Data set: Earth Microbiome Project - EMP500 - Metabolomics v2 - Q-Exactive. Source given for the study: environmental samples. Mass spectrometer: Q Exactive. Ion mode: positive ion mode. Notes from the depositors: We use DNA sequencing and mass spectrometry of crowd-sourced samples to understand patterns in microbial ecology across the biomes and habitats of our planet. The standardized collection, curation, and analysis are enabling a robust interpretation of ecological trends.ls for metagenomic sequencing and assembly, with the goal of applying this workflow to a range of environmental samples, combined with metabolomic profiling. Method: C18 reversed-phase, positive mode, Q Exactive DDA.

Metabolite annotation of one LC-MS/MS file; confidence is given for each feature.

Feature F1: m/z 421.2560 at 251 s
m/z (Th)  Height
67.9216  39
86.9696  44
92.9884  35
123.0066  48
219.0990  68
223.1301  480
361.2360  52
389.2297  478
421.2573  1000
Ion C22H38NaO6+, likely [M+Na]+ of C22H38O6; structure open.
Fragment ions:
86.9696 NaO4+
219.0990 C11H16NaO3+
223.1301 C11H20NaO3+
389.2297 C21H34NaO5+ loss of CH4O
421.2573 C22H38NaO6+ precursor

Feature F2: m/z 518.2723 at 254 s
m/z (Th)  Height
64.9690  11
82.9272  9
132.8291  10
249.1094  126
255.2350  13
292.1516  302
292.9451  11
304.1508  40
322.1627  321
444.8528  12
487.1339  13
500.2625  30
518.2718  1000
Ion C26H41NNaO8+, likely [M+Na]+ of C26H41NO8; structure open.
Fragment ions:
249.1094 C12H18NaO4+
292.1516 C14H23NNaO4+
322.1627 C15H25NNaO5+
500.2625 C26H39NNaO7+ loss of H2O
518.2718 C26H41NNaO8+ precursor

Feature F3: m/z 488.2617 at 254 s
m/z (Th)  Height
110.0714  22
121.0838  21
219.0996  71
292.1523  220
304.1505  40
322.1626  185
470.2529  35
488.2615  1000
No annotation.

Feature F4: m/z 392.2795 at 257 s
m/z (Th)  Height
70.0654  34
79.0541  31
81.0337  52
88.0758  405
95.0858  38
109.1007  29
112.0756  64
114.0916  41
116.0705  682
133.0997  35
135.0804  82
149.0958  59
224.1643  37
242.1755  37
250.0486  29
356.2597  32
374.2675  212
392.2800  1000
The ion is C23H38NO4+.
Fragment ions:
70.0654 C4H8N+
79.0541 C6H7+
81.0337 C5H5O+
88.0758 C4H10NO+
95.0858 C7H11+
109.1007 C8H13+
112.0756 C6H10NO+
114.0916 C6H12NO+
116.0705 C5H10NO2+
135.0804 C9H11O+
149.0958 C10H13O+
224.1643 C13H22NO2+
242.1755 C13H24NO3+
392.2800 C23H38NO4+ precursor

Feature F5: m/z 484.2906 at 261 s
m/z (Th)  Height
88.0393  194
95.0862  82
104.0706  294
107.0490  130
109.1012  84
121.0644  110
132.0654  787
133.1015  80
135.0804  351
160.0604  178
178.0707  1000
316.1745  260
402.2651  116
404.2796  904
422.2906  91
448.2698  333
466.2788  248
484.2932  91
The ion is C25H42NO8+.
Fragment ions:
88.0393 C3H6NO2+
95.0862 C7H11+
104.0706 C4H10NO2+
107.0490 C7H7O+
109.1012 C8H13+
121.0644 C8H9O+
132.0654 C5H10NO3+
135.0804 C9H11O+
160.0604 C6H10NO4+
178.0707 C6H12NO5+
316.1745 C15H26NO6+
404.2796 C24H38NO4+ loss of CH4O4
422.2906 C24H40NO5+ loss of CH2O3
448.2698 C25H38NO6+ loss of 2 H2O
466.2788 C25H40NO7+ loss of H2O
484.2932 C25H42NO8+ precursor

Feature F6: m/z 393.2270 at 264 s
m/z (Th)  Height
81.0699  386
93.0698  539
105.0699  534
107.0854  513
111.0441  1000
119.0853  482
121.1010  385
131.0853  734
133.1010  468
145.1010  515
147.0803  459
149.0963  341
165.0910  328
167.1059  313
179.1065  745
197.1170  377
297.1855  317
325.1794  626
The ion is C22H33O6+.
Fragment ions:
81.0699 C6H9+
93.0698 C7H9+
105.0699 C8H9+
107.0854 C8H11+
111.0441 C6H7O2+
119.0853 C9H11+
131.0853 C10H11+
145.1010 C11H13+
147.0803 C10H11O+
149.0963 C10H13O+
165.0910 C10H13O2+
167.1059 C10H15O2+
179.1065 C11H15O2+
197.1170 C11H17O3+
297.1855 C20H25O2+ loss of C2H8O4
325.1794 C21H25O3+ loss of CH8O3

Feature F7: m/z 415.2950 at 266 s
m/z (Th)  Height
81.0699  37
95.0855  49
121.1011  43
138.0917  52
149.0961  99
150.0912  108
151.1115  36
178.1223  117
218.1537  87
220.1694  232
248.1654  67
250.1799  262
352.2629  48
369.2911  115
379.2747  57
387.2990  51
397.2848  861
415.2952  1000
Ion C25H39N2O3+, likely [M+H]+ of C25H38N2O3; structure open.
Fragment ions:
81.0699 C6H9+
95.0855 C7H11+
138.0917 C8H12NO+
149.0961 C10H13O+
150.0912 C9H12NO+
151.1115 C10H15O+
178.1223 C11H16NO+
218.1537 C14H20NO+
220.1694 C14H22NO+
248.1654 C15H22NO2+
250.1799 C15H24NO2+
352.2629 C24H34NO+ loss of CH5NO2
379.2747 C25H35N2O+ loss of 2 H2O
397.2848 C25H37N2O2+ loss of H2O
415.2952 C25H39N2O3+ precursor

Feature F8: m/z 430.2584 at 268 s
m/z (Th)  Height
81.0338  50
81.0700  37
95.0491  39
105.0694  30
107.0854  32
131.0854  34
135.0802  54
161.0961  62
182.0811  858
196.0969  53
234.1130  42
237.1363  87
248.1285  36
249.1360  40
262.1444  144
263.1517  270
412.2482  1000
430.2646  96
The ion is C25H36NO5+.
Fragment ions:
81.0338 C5H5O+
135.0802 C9H11O+
161.0961 C11H13O+
182.0811 C9H12NO3+
196.0969 C10H14NO3+
234.1130 C13H16NO3+
262.1444 C15H20NO3+
263.1517 C15H21NO3+•
412.2482 C25H34NO4+ loss of H2O

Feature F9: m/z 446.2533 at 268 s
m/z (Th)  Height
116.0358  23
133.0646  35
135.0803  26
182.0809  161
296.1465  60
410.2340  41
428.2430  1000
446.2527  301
Ion formula probably C25H36NO6+.
Fragment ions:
182.0809 C9H12NO3+
428.2430 C25H34NO5+ loss of H2O
446.2527 C25H36NO6+ precursor

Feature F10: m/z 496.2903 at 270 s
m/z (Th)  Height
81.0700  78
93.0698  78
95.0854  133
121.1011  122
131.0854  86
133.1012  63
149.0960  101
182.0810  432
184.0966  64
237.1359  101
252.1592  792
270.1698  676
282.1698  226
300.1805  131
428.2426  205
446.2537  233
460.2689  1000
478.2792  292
The ion is C26H42NO8+.
Fragment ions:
81.0700 C6H9+
93.0698 C7H9+
95.0854 C7H11+
131.0854 C10H11+
149.0960 C10H13O+
182.0810 C9H12NO3+
184.0966 C9H14NO3+
237.1359 C13H19NO3+•
252.1592 C14H22NO3+
270.1698 C14H24NO4+
282.1698 C15H24NO4+
300.1805 C15H26NO5+
428.2426 C25H34NO5+ loss of CH8O3
446.2537 C25H36NO6+ loss of CH6O2
460.2689 C26H38NO6+ loss of 2 H2O
478.2792 C26H40NO7+ loss of H2O

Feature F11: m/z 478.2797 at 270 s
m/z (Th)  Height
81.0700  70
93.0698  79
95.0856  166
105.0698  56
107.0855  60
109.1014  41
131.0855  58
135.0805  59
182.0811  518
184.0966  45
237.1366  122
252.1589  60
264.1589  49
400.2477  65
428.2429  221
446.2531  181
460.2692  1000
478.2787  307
The ion is C26H40NO7+.
Fragment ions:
81.0700 C6H9+
93.0698 C7H9+
95.0856 C7H11+
105.0698 C8H9+
107.0855 C8H11+
109.1014 C8H13+
131.0855 C10H11+
135.0805 C9H11O+
182.0811 C9H12NO3+
184.0966 C9H14NO3+
237.1366 C13H19NO3+•
252.1589 C14H22NO3+
264.1589 C15H22NO3+
400.2477 C24H34NO4+ loss of C2H6O3
428.2429 C25H34NO5+ loss of CH6O2
446.2531 C25H36NO6+ loss of CH4O
460.2692 C26H38NO6+ loss of H2O
478.2787 C26H40NO7+ precursor

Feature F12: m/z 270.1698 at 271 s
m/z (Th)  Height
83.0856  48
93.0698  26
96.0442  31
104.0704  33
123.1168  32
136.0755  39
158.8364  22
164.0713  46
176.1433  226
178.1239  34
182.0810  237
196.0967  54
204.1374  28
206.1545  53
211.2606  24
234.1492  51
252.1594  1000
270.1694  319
The ion is C14H24NO4+.
Fragment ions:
83.0856 C6H11+
176.1433 C12H18N+ loss of C2H6O4
182.0810 C9H12NO3+ loss of C5H12O
196.0967 C10H14NO3+ loss of C4H10O
206.1545 C13H20NO+ loss of CH2O2 + H2O
234.1492 C14H20NO2+ loss of 2 H2O
252.1594 C14H22NO3+ loss of H2O
270.1694 C14H24NO4+ precursor

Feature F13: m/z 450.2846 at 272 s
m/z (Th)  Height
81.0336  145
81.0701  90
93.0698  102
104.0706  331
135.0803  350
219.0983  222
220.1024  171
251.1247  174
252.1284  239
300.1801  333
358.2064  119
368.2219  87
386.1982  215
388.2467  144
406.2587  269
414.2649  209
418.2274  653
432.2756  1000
The ion is C25H40NO6+.
Fragment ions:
81.0336 C5H5O+
81.0701 C6H9+
93.0698 C7H9+
104.0706 C4H10NO2+
135.0803 C9H11O+
300.1801 C15H26NO5+
368.2219 C23H30NO3+ loss of C2H10O3
406.2587 C23H36NO5+ loss of C2H4O
414.2649 C25H36NO4+ loss of 2 H2O
432.2756 C25H38NO5+ loss of H2O

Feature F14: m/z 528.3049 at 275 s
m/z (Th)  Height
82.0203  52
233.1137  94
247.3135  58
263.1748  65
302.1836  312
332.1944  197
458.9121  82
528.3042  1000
Unassigned.

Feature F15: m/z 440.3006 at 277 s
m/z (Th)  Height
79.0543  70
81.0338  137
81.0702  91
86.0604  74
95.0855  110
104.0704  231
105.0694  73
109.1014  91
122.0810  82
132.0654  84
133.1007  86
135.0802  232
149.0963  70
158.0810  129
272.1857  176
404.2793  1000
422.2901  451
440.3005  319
Ion C24H42NO6+, likely [M+H]+ of C24H41NO6; structure open.
Fragment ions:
79.0543 C6H7+
81.0338 C5H5O+
81.0702 C6H9+
86.0604 C4H8NO+
95.0855 C7H11+
104.0704 C4H10NO2+
105.0694 C8H9+
109.1014 C8H13+
122.0810 C4H12NO3+
132.0654 C5H10NO3+
135.0802 C9H11O+
149.0963 C10H13O+
158.0810 C7H12NO3+
272.1857 C14H26NO4+
404.2793 C24H38NO4+ loss of 2 H2O
422.2901 C24H40NO5+ loss of H2O
440.3005 C24H42NO6+ precursor

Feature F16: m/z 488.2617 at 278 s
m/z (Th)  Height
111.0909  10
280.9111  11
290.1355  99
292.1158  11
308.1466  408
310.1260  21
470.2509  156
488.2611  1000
Ion C25H39NNaO7+, likely [M+Na]+ of C25H39NO7; structure open.
Fragment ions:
290.1355 C14H21NNaO4+
308.1466 C14H23NNaO5+
310.1260 C13H21NNaO6+
470.2509 C25H37NNaO6+ loss of H2O
488.2611 C25H39NNaO7+ precursor

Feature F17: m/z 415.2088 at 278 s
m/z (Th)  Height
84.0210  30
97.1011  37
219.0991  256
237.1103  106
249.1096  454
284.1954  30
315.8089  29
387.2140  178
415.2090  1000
The ion is C22H32NaO6+.
Fragment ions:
97.1011 C7H13+
219.0991 C11H16NaO3+
237.1103 C11H18NaO4+
249.1096 C12H18NaO4+
387.2140 C21H32NaO5+ loss of CO
415.2090 C22H32NaO6+ precursor

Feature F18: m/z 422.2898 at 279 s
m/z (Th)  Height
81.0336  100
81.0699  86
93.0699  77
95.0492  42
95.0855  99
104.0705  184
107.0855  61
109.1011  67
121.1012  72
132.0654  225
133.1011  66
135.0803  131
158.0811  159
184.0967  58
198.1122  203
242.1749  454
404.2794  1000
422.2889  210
The ion is C24H40NO5+. Class: Prenol lipids.
Fragment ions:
81.0336 C5H5O+
81.0699 C6H9+
93.0699 C7H9+
95.0492 C6H7O+
95.0855 C7H11+
104.0705 C4H10NO2+
107.0855 C8H11+
109.1011 C8H13+
132.0654 C5H10NO3+
135.0803 C9H11O+
158.0811 C7H12NO3+
184.0967 C9H14NO3+
198.1122 C10H16NO3+
242.1749 C13H24NO3+
404.2794 C24H38NO4+ loss of H2O
422.2889 C24H40NO5+ precursor

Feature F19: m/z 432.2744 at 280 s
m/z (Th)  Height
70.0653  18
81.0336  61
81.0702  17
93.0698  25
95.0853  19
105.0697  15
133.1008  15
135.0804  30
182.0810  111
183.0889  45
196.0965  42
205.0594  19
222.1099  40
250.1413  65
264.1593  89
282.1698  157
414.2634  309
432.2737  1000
Ion C25H38NO5+, likely [M+H]+ of C25H37NO5; structure open.
Fragment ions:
70.0653 C4H8N+
81.0336 C5H5O+
81.0702 C6H9+
93.0698 C7H9+
95.0853 C7H11+
105.0697 C8H9+
135.0804 C9H11O+
182.0810 C9H12NO3+
183.0889 C9H13NO3+•
196.0965 C10H14NO3+
264.1593 C15H22NO3+
282.1698 C15H24NO4+
414.2634 C25H36NO4+ loss of H2O
432.2737 C25H38NO5+ precursor

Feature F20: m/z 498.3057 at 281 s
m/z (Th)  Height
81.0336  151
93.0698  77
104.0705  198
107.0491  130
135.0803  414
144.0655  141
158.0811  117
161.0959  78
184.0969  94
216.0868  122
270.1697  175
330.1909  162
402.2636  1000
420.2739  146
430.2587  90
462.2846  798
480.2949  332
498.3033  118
The ion is C26H44NO8+.
Fragment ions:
81.0336 C5H5O+
93.0698 C7H9+
104.0705 C4H10NO2+
107.0491 C7H7O+
135.0803 C9H11O+
144.0655 C6H10NO3+
158.0811 C7H12NO3+
161.0959 C11H13O+
184.0969 C9H14NO3+
216.0868 C9H14NO5+
270.1697 C14H24NO4+
330.1909 C16H28NO6+
402.2636 C24H36NO4+ loss of C2H8O4
420.2739 C24H38NO5+ loss of C2H6O3
430.2587 C25H36NO5+ loss of CH8O3
462.2846 C26H40NO6+ loss of 2 H2O
480.2949 C26H42NO7+ loss of H2O
498.3033 C26H44NO8+ precursor
